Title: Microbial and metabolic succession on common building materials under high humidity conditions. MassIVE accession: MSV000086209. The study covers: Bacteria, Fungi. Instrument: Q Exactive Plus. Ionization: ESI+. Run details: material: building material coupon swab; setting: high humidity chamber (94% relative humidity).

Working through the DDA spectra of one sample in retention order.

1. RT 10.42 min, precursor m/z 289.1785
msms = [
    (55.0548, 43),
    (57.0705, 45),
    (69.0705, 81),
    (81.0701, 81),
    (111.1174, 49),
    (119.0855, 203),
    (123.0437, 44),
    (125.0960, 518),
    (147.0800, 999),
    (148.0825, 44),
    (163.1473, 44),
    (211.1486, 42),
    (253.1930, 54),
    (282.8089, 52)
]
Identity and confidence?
Fragments: 147.0800 C10H11O+, 125.0960 C8H13O+, 119.0855 C9H11+, 111.1174 C8H15+, 81.0701 C6H9+, 69.0705 C5H9+. The ion is C18H25O3+.

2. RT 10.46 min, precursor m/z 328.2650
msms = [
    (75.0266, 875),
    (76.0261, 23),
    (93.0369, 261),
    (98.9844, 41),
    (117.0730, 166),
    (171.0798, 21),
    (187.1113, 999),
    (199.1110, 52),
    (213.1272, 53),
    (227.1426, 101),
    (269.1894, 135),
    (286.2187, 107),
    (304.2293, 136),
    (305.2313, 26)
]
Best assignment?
No annotation.

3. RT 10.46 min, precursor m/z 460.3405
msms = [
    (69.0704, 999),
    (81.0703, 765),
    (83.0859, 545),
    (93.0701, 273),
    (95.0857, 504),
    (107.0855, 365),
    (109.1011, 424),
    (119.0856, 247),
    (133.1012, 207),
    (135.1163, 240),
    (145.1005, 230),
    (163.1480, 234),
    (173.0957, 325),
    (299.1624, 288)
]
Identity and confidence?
Assigned ions: 83.0859 C6H11+, 81.0703 C6H9+, 69.0704 C5H9+. Ion C28H46NO4+, likely [M+NH4]+ of C28H42O4; structure open.

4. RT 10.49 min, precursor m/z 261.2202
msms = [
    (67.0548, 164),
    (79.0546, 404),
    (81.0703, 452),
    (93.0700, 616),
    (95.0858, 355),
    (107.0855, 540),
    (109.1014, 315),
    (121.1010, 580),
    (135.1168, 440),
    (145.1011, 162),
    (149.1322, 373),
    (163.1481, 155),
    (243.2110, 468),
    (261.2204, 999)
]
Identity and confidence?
Assigned ions: 121.1010 C9H13+, 107.0855 C8H11+, 93.0700 C7H9+. The ion is C18H29O+.

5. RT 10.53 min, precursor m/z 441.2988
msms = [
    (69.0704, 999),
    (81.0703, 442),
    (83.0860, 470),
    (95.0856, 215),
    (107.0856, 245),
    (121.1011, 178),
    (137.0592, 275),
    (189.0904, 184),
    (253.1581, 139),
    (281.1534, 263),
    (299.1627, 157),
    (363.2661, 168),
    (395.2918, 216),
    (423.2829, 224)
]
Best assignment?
Fragments: 281.1534 C19H21O2+, 137.0592 C8H9O2+, 107.0856 C8H11+, 83.0860 C6H11+, 81.0703 C6H9+, 69.0704 C5H9+. The ion is C28H41O4+.

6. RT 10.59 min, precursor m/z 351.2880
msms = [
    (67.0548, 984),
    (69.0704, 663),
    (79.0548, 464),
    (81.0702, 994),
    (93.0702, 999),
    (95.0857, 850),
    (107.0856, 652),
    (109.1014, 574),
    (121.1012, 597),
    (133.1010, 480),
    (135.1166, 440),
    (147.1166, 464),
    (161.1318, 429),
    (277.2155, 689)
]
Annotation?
Assigned ions: 93.0702 C7H9+, 81.0702 C6H9+. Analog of FA 18:3;O; mass difference +56.0626, +C4H8. Ion C22H39O3+, neutral C22H38O3. Likely change: C4H8 more (longer chain). The link is tentative.

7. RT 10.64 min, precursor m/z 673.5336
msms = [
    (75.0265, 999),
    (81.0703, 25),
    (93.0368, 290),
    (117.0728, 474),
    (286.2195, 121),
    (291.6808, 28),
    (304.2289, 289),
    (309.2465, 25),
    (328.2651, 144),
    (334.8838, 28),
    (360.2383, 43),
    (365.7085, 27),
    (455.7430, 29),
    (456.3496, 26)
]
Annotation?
No confident match or formula.

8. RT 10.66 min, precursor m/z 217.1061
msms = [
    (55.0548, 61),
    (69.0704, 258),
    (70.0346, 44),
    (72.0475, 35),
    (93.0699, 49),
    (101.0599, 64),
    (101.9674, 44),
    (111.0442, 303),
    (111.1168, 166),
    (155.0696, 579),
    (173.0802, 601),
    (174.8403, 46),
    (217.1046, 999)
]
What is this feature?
No confident match or formula.

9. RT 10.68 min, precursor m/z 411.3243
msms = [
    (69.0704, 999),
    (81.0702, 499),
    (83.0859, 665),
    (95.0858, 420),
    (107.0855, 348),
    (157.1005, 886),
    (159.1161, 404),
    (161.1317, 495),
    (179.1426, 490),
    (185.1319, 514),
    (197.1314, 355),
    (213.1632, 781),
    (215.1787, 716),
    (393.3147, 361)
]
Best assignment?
Fragments: 215.1787 C16H23+, 213.1632 C16H21+, 157.1005 C12H13+, 69.0704 C5H9+. The ion is C28H43O2+. Likely class: Steroids and steroid derivatives.

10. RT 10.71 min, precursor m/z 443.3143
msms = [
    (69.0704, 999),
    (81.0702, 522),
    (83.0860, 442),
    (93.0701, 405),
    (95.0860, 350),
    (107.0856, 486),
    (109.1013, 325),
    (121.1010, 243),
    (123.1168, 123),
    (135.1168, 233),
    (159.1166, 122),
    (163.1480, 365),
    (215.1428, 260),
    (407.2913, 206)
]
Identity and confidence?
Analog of Ergosterol peroxide (CC(C)C(C)C=CC(C)C1CCC2C1(C)CCC1C23C=CC2(CC(O)CCC12C)OO3); mass difference +13.9793, +O -H2. Likely C28H42O4, observed as [M+H]+. Reads as CH2 oxidized to a carbonyl. Treat the relationship as a lead only.

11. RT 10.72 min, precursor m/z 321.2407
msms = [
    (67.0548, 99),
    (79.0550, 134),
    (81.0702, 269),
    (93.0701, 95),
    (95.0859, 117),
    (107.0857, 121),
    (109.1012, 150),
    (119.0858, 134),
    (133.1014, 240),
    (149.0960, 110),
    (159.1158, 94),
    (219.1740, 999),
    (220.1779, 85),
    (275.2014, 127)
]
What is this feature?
Fragment formulas: 219.1740 C15H23O+, 133.1014 C10H13+, 109.1012 C8H13+, 81.0702 C6H9+. The ion is C20H33O3+.

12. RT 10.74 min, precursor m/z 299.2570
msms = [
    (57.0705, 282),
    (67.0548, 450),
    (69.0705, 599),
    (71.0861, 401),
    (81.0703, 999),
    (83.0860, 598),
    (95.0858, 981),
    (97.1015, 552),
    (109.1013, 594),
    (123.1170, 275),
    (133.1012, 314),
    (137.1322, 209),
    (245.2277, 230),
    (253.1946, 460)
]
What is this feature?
Fragment formulas: 109.1013 C8H13+, 97.1015 C7H13+, 95.0858 C7H11+, 83.0860 C6H11+, 81.0703 C6H9+, 69.0705 C5H9+. The ion is C18H35O3+.

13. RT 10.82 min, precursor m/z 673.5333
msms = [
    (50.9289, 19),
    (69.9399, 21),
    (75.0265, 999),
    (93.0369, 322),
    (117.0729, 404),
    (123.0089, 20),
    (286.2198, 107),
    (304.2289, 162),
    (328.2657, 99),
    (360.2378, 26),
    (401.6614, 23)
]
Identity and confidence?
Unassigned.

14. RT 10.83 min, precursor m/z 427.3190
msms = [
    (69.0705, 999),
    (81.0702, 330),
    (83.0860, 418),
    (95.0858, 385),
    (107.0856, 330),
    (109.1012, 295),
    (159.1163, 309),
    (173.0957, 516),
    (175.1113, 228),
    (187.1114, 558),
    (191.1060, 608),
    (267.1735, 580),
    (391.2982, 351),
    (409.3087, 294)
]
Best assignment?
Assigned ions: 267.1735 C19H23O+, 191.1060 C12H15O2+, 187.1114 C13H15O+, 173.0957 C12H13O+, 83.0860 C6H11+, 69.0705 C5H9+. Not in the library, but it fragments like Ergosterol peroxide (CC(C)C(C)C=CC(C)C1CCC2C1(C)CCC1C23C=CC2(CC(O)CCC12C)OO3) offset by -2.0157 = -H2. Ion C28H43O3+, neutral C28H42O3. The scaffold is a hypothesis.

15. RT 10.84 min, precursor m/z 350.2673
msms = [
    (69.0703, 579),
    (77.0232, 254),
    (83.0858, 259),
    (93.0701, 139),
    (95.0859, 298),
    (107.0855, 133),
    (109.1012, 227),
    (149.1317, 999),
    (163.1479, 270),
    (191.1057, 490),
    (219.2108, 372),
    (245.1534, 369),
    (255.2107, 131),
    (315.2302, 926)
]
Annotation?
Peaks explained: 315.2302 C21H31O2+, 219.2108 C16H27+, 191.1057 C12H15O2+, 149.1317 C11H17+, 95.0859 C7H11+, 69.0703 C5H9+. Ion C21H36NO3+, likely [M+NH4]+ of C21H32O3; structure open.
Chance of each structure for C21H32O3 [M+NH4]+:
- Demethylincisterol A3, CC(C)C(C)C=CC(C)C1CCC2C3=CC(=O)OC3(O)CCC21C (0.19)
- Camphosterol A, CC(C=CC(C)C1CCC2C3=CC(=O)OC3CCC21C)C(C)CO (0.15)
- Fusariumin C, CCC(C)C(C)C=CC(C)C1CCC2=C(C(=O)O)C(=O)CCC21C (0.07)
- not listed (0.59)

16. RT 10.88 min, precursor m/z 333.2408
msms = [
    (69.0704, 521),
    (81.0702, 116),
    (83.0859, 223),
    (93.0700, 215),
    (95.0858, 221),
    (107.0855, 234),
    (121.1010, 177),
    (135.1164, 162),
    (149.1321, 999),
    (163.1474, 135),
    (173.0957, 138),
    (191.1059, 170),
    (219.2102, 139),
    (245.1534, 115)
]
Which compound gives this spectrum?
Fragment formulas: 149.1321 C11H17+, 107.0855 C8H11+, 69.0704 C5H9+. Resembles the [M+H-H2O]+ spectrum of FA 18:3;O (m/z 277.2162); the precursor differs by +C3H4O. That gives C21H33O3+. The scaffold is a hypothesis.

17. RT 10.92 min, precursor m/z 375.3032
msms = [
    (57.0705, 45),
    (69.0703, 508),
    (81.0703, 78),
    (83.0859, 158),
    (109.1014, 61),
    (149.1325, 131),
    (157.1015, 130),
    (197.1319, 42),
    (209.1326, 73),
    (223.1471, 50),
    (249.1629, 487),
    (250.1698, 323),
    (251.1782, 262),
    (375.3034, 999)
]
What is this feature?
Fragment formulas: 251.1782 C19H23+, 249.1629 C19H21+, 157.1015 C12H13+, 149.1325 C11H17+, 83.0859 C6H11+, 69.0703 C5H9+. The ion is C28H39+.

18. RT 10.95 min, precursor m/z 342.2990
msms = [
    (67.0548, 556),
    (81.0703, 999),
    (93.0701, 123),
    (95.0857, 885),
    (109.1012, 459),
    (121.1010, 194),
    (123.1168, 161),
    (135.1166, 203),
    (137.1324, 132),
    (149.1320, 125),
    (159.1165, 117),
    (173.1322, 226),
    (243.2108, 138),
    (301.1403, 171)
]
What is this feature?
Main product ions: 109.1012 C8H13+, 95.0857 C7H11+, 81.0703 C6H9+, 67.0548 C5H7+. Ion C20H40NO3+, likely [M+NH4]+ of C20H36O3; structure open.

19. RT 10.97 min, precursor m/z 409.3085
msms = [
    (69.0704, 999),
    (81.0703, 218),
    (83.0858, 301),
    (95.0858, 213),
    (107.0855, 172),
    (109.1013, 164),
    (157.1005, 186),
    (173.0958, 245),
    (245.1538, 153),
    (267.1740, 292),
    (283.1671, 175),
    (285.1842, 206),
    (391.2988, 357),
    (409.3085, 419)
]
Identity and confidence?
Main product ions: 391.2988 C28H39O+, 267.1740 C19H23O+, 173.0958 C12H13O+, 83.0858 C6H11+, 81.0703 C6H9+, 69.0704 C5H9+. The ion is C28H41O2+.

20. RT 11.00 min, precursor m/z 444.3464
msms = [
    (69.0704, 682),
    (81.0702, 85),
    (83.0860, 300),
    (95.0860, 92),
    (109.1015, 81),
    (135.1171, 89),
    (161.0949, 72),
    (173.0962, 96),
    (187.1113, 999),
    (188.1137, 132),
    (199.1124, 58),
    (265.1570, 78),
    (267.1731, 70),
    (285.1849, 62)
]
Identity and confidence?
Peaks explained: 187.1113 C13H15O+, 69.0704 C5H9+. Ion C28H46NO3+, likely [M+NH4]+ of C28H42O3; structure open.

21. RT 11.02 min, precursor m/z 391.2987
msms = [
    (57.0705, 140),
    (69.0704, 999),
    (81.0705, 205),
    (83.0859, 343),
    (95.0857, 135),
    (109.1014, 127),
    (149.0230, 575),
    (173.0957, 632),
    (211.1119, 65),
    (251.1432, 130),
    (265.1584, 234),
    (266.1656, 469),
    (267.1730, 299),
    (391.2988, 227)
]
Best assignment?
The ion is C28H39O+. This ion alone may not settle the call. Co-elutes with 19, which gives this ion as a fragment: possibly formed in the source.

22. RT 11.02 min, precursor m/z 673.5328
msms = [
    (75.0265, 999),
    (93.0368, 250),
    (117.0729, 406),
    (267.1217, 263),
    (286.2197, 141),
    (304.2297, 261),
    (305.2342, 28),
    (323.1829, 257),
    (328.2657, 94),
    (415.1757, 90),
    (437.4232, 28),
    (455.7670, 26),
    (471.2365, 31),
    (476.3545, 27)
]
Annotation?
No annotation.

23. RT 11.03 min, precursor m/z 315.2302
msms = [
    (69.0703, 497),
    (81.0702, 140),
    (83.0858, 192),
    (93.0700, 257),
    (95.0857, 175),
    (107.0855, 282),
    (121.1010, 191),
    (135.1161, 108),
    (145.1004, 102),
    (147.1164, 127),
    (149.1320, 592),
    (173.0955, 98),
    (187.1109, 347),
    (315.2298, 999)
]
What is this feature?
Fragment formulas: 187.1109 C13H15O+, 149.1320 C11H17+, 107.0855 C8H11+, 93.0700 C7H9+, 83.0858 C6H11+, 69.0703 C5H9+. The ion is C21H31O2+.

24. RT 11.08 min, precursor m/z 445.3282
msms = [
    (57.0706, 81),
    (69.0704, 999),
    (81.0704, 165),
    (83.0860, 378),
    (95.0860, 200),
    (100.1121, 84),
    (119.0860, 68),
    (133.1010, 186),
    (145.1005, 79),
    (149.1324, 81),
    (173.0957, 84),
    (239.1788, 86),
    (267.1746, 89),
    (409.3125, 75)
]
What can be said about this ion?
Assigned ions: 83.0860 C6H11+, 69.0704 C5H9+. Ion C28H45O4+, likely [M+H]+ of C28H44O4; structure open.

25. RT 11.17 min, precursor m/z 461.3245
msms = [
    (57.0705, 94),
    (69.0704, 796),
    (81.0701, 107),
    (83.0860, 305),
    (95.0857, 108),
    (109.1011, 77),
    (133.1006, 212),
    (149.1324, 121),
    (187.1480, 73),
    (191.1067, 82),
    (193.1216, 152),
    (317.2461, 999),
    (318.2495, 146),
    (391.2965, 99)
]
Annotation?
Fragment formulas: 317.2461 C21H33O2+, 193.1216 C12H17O2+, 149.1324 C11H17+, 133.1006 C10H13+, 83.0860 C6H11+, 69.0704 C5H9+. The ion is C28H45O5+.

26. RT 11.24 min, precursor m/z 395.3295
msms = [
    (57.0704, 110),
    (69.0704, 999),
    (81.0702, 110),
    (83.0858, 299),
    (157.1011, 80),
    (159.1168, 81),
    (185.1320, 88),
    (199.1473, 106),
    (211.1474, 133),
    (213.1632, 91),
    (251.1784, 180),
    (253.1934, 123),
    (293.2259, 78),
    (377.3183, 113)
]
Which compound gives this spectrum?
Assigned ions: 251.1784 C19H23+, 83.0858 C6H11+, 69.0704 C5H9+. The ion is C28H43O+. Likely class: Steroids and steroid derivatives.

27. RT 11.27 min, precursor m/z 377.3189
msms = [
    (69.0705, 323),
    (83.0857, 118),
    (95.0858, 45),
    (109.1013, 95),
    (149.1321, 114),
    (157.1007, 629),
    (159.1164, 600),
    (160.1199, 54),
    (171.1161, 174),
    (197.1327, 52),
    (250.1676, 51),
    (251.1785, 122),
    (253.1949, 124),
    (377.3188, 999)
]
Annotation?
Fragment formulas: 253.1949 C19H25+, 251.1785 C19H23+, 171.1161 C13H15+, 159.1164 C12H15+, 157.1007 C12H13+, 69.0705 C5H9+. The ion is C28H41+.
Chance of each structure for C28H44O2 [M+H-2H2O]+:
- CC1=C(C=CC2=CCCC3(C)C2CCC3C(C)C=CC(C)C(C)C)CC(O)CC1O (0.06)
- CC(C)C(C)C=CC(C)C1CCC2C3=C(CCC21C)C1(C)CCC(O)CC1(O)C=C3 (in silico) (0.05)
- not listed (0.89)

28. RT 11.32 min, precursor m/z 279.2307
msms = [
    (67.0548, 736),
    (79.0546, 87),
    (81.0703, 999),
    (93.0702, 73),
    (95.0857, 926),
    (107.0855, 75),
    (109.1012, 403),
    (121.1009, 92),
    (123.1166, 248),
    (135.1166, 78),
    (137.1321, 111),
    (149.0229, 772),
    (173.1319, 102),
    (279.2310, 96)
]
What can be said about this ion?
Peaks explained: 109.1012 C8H13+, 95.0857 C7H11+, 81.0703 C6H9+, 67.0548 C5H7+. The ion is C18H31O2+. Likely class: Fatty Acyls.

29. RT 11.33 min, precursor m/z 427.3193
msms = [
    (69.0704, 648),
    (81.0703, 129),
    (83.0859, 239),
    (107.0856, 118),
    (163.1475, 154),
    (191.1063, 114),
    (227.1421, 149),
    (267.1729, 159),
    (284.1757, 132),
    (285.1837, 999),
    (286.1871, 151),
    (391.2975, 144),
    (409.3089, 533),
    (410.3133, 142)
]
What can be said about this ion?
The ion is C28H43O3+. Likely class: Steroids and steroid derivatives.

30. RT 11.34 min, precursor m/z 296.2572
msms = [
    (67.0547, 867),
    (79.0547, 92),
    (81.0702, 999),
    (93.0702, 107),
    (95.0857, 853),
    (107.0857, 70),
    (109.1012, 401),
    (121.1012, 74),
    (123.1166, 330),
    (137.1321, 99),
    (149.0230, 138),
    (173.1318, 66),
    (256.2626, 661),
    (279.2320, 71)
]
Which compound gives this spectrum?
The ion is C18H34NO2+. This ion alone may not settle the call.

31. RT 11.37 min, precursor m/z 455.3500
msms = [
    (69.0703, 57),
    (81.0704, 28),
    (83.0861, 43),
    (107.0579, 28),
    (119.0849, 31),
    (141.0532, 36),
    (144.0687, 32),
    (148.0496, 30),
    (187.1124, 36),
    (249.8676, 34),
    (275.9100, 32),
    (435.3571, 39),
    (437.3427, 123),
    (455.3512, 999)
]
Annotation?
Assigned ions: 437.3427 C30H45O2+, 187.1124 C13H15O+, 119.0849 C9H11+, 83.0861 C6H11+, 81.0704 C6H9+, 69.0703 C5H9+. The ion is C30H47O3+.

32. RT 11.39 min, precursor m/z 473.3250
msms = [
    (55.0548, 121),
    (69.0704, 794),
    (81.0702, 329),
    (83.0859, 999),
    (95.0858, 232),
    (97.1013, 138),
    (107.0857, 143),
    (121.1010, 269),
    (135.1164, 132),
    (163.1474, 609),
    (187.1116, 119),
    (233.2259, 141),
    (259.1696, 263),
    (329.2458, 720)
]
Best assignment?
Main product ions: 83.0859 C6H11+, 69.0704 C5H9+. The ion is C29H45O5+.

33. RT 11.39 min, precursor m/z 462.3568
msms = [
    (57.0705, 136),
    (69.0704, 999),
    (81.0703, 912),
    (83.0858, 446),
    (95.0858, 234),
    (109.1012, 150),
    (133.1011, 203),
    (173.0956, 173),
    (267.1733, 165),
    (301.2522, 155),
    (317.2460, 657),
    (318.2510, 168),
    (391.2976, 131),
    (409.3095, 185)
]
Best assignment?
Fragments: 317.2460 C21H33O2+, 133.1011 C10H13+, 95.0858 C7H11+, 83.0858 C6H11+, 81.0703 C6H9+, 69.0704 C5H9+. Ion C28H48NO4+, likely [M+NH4]+ of C28H44O4; structure open.
Chance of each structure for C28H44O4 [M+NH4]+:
- 3beta,5alpha,9alpha-trihydroxyergosta-7,22-dien-6-one, CC(C)C(C)C=CC(C)C1CCC2C3=CC(=O)C4(O)CC(O)CCC4(C)C3(O)CCC21C (0.18)
- CC(C)C(C)C=CC(C)C1CCC2C1(C)CCC1C23OOC2(C=C3O)CC(O)CCC12C (0.03)
- not listed (0.79)
